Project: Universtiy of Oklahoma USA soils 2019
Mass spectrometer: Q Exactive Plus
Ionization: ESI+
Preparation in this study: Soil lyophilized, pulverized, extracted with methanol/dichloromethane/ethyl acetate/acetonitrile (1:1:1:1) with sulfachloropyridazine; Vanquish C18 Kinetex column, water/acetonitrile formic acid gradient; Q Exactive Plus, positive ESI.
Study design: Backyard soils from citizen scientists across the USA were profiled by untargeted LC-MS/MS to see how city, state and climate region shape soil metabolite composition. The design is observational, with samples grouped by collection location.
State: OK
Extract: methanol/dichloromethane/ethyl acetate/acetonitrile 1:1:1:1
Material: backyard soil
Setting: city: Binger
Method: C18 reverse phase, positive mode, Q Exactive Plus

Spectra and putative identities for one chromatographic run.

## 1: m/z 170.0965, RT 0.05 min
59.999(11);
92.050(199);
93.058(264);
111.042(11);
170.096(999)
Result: The ion is C12H12N+. Class: Benzene and substituted derivatives. Confidence 1.00.
Peak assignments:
  170.096 C12H12N+ (precursor)
  93.058 C6H7N+•
  92.050 C6H6N+ (loss of C6H6)

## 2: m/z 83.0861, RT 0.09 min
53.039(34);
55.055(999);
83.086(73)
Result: The ion is C6H11+. Confidence 0.99.
Peak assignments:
  83.086 C6H11+ (precursor)
  55.055 C4H7+ (loss of C2H4)

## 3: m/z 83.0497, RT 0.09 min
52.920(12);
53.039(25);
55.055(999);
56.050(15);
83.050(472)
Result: The ion is C5H7O+. Confidence 1.00.
Peak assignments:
  83.050 C5H7O+ (precursor)
  55.055 C4H7+ (loss of CO)

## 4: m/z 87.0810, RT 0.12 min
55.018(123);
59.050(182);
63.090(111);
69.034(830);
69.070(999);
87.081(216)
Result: C5H11O+; most likely C5H10O as [M+H]+. No structure assigned. Class: Organooxygen compounds. Confidence 0.94.
Candidates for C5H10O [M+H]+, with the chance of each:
  2-methyl-3-buten-2-ol, C=CC(C)(C)O, p=0.36
  Cyclopentanol, OC1CCCC1, p=0.08
  2-Pentanone, CCCC(C)=O, p=0.03
  Isovaleraldehyde, CC(C)CC=O, p=0.03
  2-methylbutanal, CCC(C)C=O, p=0.03
  none of these, p=0.47
Peak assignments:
  87.081 C5H11O+ (precursor)
  69.070 C5H9+ (loss of H2O)
  59.050 C3H7O+ (loss of C2H4)

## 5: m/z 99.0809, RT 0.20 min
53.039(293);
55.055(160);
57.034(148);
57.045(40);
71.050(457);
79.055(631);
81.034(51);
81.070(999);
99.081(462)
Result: C6H11O+; most likely C6H10O as [M+H]+. No structure assigned. Confidence 0.78.
Candidates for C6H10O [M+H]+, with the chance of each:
  1-cyclopropylprop-1-en-1-ol, CC=C(O)C1CC1, p=0.25
  none of these, p=0.75
Peak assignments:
  99.081 C6H11O+ (precursor)
  81.070 C6H9+ (loss of H2O)
  71.050 C4H7O+ (loss of C2H4)
  57.034 C3H5O+ (loss of C3H6)
  55.055 C4H7+ (loss of C2H4O)
  53.039 C4H5+ (loss of C2H6O)

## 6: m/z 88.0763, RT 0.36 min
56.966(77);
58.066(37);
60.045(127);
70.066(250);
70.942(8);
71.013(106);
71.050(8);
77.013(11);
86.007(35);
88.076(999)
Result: C4H10NO+; most likely C4H9NO as [M+H]+. No structure assigned. Confidence 0.90.
Candidates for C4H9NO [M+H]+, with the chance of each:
  N-ethylacetamide, CCNC(C)=O, p=0.43
  3-methylazetidin-2-ol, CC1CNC1O, p=0.06
  1-methylazetidin-2-ol, CN1CCC1O, p=0.06
  2-methylazetidin-2-ol, CC1(O)CCN1, p=0.04
  none of these, p=0.41
Peak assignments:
  88.076 C4H10NO+ (precursor)
  70.066 C4H8N+ (loss of H2O)
  60.045 C2H6NO+ (loss of C2H4)
  58.066 C3H8N+ (loss of CH2O)

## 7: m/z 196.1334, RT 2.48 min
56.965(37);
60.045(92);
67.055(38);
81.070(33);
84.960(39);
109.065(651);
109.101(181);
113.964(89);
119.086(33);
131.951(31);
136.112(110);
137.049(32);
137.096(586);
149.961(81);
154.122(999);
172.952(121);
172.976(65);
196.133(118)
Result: The ion is C11H18NO2+. Confidence 1.00.
Peak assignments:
  196.133 C11H18NO2+ (precursor)
  154.122 C9H16NO+ (loss of C2H2O)
  137.096 C9H13O+ (loss of C2H5NO)
  136.112 C9H14N+ (loss of C2H4O2)
  109.101 C8H13+ (loss of C3H5NO2)
  109.065 C7H9O+ (loss of C4H9NO)
  60.045 C2H6NO+

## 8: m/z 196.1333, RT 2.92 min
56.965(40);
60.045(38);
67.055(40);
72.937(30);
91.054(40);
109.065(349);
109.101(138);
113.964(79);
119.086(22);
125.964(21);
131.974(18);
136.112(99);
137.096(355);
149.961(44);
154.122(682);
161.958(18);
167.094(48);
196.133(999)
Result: The ion is C11H18NO2+. Confidence 1.00.
Peak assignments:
  196.133 C11H18NO2+ (precursor)
  154.122 C9H16NO+ (loss of C2H2O)
  137.096 C9H13O+ (loss of C2H5NO)
  136.112 C9H14N+ (loss of C2H4O2)
  109.101 C8H13+ (loss of C3H5NO2)
  109.065 C7H9O+ (loss of C4H9NO)
  91.054 C7H7+
  67.055 C5H7+
  60.045 C2H6NO+

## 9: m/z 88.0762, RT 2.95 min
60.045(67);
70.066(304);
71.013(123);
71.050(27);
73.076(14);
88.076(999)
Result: C4H10NO+; most likely C4H9NO as [M+H]+. No structure assigned. Confidence 0.97.
Candidates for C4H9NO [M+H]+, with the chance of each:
  2-(1-Aziridinyl)ethanol, OCCN1CC1, p=0.32
  pyrrolidin-3-ol, OC1CCNC1, p=0.06
  3-aminobutan-2-one, CC(=O)C(C)N, p=0.05
  none of these, p=0.57
Peak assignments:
  88.076 C4H10NO+ (precursor)
  71.050 C4H7O+ (loss of NH3)
  70.066 C4H8N+ (loss of H2O)
  60.045 C2H6NO+ (loss of C2H4)

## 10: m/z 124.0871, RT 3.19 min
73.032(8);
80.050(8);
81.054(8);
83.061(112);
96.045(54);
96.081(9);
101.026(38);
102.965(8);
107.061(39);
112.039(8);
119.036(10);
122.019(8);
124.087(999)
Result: The ion is C6H10N3+. Class: Diazines. Confidence 1.00.
Peak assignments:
  124.087 C6H10N3+ (precursor)
  107.061 C6H7N2+ (loss of NH3)
  83.061 C4H7N2+ (loss of C2H3N)
  80.050 C5H6N+ (loss of CH4N2)

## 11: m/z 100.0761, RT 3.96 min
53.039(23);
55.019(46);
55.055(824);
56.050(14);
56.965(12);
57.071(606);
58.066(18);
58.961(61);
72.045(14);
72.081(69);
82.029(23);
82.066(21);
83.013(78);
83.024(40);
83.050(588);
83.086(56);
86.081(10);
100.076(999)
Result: The ion is C5H10NO+. Confidence 1.00.
Peak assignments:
  100.076 C5H10NO+ (precursor)
  83.050 C5H7O+ (loss of NH3)
  72.081 C4H10N+ (loss of CO)
  57.071 C4H9+ (loss of HNCO)
  55.055 C4H7+ (loss of CH3NO)
  55.019 C3H3O+ (loss of C2H7N)

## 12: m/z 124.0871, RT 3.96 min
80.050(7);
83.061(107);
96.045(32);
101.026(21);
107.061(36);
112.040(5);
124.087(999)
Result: The ion is C6H10N3+. Class: Diazines. Confidence 1.00.
Peak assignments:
  124.087 C6H10N3+ (precursor)
  107.061 C6H7N2+ (loss of NH3)
  83.061 C4H7N2+ (loss of C2H3N)
  80.050 C5H6N+ (loss of CH4N2)

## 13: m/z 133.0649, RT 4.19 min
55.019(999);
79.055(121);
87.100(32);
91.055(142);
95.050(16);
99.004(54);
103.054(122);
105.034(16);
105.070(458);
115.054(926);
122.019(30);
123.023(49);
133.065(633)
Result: Neutral formula C9H8O ([M+H]+); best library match cinnamaldehyde, SMILES O=CC=Cc1ccccc1. Compound class: Phenylpropanoids and polyketides / Cinnamaldehydes.
Peak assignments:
  133.065 C9H9O+ (precursor)
  115.054 C9H7+ (loss of H2O)
  105.070 C8H9+ (loss of CO)
  105.034 C7H5O+ (loss of C2H4)
  103.054 C8H7+ (loss of CH2O)
  95.050 C6H7O+ (loss of C3H2)
  91.055 C7H7+ benzyl/tropylium
  79.055 C6H7+ (piece *c1ccccc1)
  55.019 C3H3O+ (loss of C6H6)

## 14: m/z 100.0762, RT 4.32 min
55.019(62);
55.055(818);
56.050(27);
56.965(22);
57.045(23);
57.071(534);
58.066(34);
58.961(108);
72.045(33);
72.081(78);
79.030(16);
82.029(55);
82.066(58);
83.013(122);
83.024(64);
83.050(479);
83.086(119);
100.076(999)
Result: The ion is C5H10NO+. Confidence 1.00.
Peak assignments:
  100.076 C5H10NO+ (precursor)
  83.050 C5H7O+ (loss of NH3)
  82.066 C5H8N+ (loss of H2O)
  72.081 C4H10N+ (loss of CO)
  72.045 C3H6NO+ (loss of C2H4)
  58.066 C3H8N+ (loss of C2H2O)
  57.071 C4H9+ (loss of HNCO)
  55.055 C4H7+ (loss of CH3NO)
  55.019 C3H3O+ (loss of C2H7N)

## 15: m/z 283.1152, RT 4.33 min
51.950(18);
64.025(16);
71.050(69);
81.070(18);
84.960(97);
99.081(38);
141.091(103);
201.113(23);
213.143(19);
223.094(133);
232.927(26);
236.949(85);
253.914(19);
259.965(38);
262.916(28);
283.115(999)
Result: C12H20NaO6+; most likely C12H20O6 as [M+Na]+. No structure assigned. Class: Carboxylic acids and derivatives. Confidence 0.97.
Candidates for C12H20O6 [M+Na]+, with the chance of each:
  2,2-bis(acetyloxymethyl)butyl acetate, CCC(COC(C)=O)(COC(C)=O)COC(C)=O, p=0.20
  4,6-diacetyloxyhexyl acetate, CC(=O)OCCCC(CCOC(C)=O)OC(C)=O, p=0.06
  3,4-diacetyloxyhexyl acetate, CCC(OC(C)=O)C(CCOC(C)=O)OC(C)=O, p=0.03
  none of these, p=0.71
Peak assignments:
  283.115 C12H20NaO6+ (precursor)
  223.094 C10H16NaO4+ (loss of C2H4O2)
  201.113 C10H17O4+ (loss of C2H3NaO2)
  141.091 C8H13O2+
  99.081 C6H11O+
  81.070 C6H9+
  71.050 C4H7O+

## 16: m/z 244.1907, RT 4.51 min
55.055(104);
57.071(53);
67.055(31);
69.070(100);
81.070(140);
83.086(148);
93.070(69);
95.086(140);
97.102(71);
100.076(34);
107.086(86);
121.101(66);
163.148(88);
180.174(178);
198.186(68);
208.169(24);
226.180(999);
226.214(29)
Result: C13H26NO3+; most likely C13H25NO3 as [M+H]+. No structure assigned. Class: Fatty Acyls. Confidence 0.97.
Candidates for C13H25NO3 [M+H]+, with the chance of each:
  13-amino-13-oxotridecanoic acid, NC(=O)CCCCCCCCCCCC(=O)O (in silico), p=0.21
  none of these, p=0.79
Peak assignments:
  226.180 C13H24NO2+ (loss of H2O)
  198.186 C12H24NO+ (loss of CH2O2)
  180.174 C12H22N+ (loss of CH2O2 + H2O)
  163.148 C12H19+ (loss of CH7NO3)
  121.101 C9H13+
  107.086 C8H11+
  97.102 C7H13+
  95.086 C7H11+
  93.070 C7H9+
  83.086 C6H11+
  81.070 C6H9+
  69.070 C5H9+
  57.071 C4H9+
  55.055 C4H7+

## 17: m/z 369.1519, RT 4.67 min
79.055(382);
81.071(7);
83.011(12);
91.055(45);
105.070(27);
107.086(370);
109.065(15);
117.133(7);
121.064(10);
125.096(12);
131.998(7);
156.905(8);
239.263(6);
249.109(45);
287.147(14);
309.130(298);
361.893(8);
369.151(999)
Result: C16H26NaO8+; most likely C16H26O8 as [M+Na]+. No structure assigned. Class: Carboxylic acids and derivatives. Confidence 0.97.
Candidates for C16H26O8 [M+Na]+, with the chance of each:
  3,6,8-triacetyloxyoctyl acetate, CC(=O)OCCC(CCC(CCOC(C)=O)OC(C)=O)OC(C)=O, p=0.36
  [6-acetyloxy-2,5-bis(acetyloxymethyl)hexyl] acetate, CC(=O)OCC(CCC(COC(C)=O)COC(C)=O)COC(C)=O, p=0.07
  (3,5,6-triacetyloxy-2-methylheptyl) acetate, CC(=O)OCC(C)C(CC(OC(C)=O)C(C)OC(C)=O)OC(C)=O, p=0.06
  none of these, p=0.51
Peak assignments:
  369.151 C16H26NaO8+ (precursor)
  309.130 C14H22NaO6+ (loss of C2H4O2)
  249.109 C12H18NaO4+
  107.086 C8H11+
  105.070 C8H9+
  91.055 C7H7+
  79.055 C6H7+

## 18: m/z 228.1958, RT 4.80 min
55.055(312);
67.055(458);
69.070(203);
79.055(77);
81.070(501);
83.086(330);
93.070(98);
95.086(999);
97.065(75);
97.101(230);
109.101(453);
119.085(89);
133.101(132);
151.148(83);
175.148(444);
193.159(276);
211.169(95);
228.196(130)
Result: The ion is C13H26NO2+. Confidence 1.00.
Peak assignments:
  228.196 C13H26NO2+ (precursor)
  211.169 C13H23O2+ (loss of NH3)
  193.159 C13H21O+ (loss of H2O + NH3)
  175.148 C13H19+ (loss of 2 H2O + NH3)
  151.148 C11H19+ (loss of C2H7NO2)
  133.101 C10H13+ (loss of C3H13NO2)
  119.085 C9H11+
  109.101 C8H13+
  97.101 C7H13+
  97.065 C6H9O+
  95.086 C7H11+
  93.070 C7H9+
  83.086 C6H11+
  81.070 C6H9+
  79.055 C6H7+
  69.070 C5H9+
  67.055 C5H7+
  55.055 C4H7+

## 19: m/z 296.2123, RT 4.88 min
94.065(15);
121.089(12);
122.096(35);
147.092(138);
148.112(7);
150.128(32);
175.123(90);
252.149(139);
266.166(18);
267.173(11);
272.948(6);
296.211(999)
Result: C19H26N3+; most likely C19H25N3 as [M+H]+. No structure assigned. Confidence 1.00.
Candidates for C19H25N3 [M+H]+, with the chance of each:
  CCNc1ccc(C(=N)c2ccc(N(CC)CC)cc2)cc1 (in silico), p=0.17
  CCN(CC)c1ccc(C(=N)c2ccc(N(C)C)cc2)cc1, p=0.11
  none of these, p=0.72
Peak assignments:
  296.211 C19H26N3+ (precursor)
  266.166 C17H20N3+ (loss of C2H6)
  252.149 C16H18N3+ (loss of C3H8)
  175.123 C11H15N2+
  150.128 C10H16N+
  148.112 C10H14N+
  147.092 C9H11N2+
  122.096 C8H12N+
  94.065 C6H8N+

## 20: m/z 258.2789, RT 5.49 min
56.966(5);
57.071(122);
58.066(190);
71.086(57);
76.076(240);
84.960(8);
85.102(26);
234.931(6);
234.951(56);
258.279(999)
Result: C16H36NO+; most likely C16H35NO as [M+H]+. No structure assigned. Confidence 0.99.
Peak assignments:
  258.279 C16H36NO+ (precursor)
  85.102 C6H13+
  76.076 C3H10NO+
  71.086 C5H11+
  58.066 C3H8N+
  57.071 C4H9+
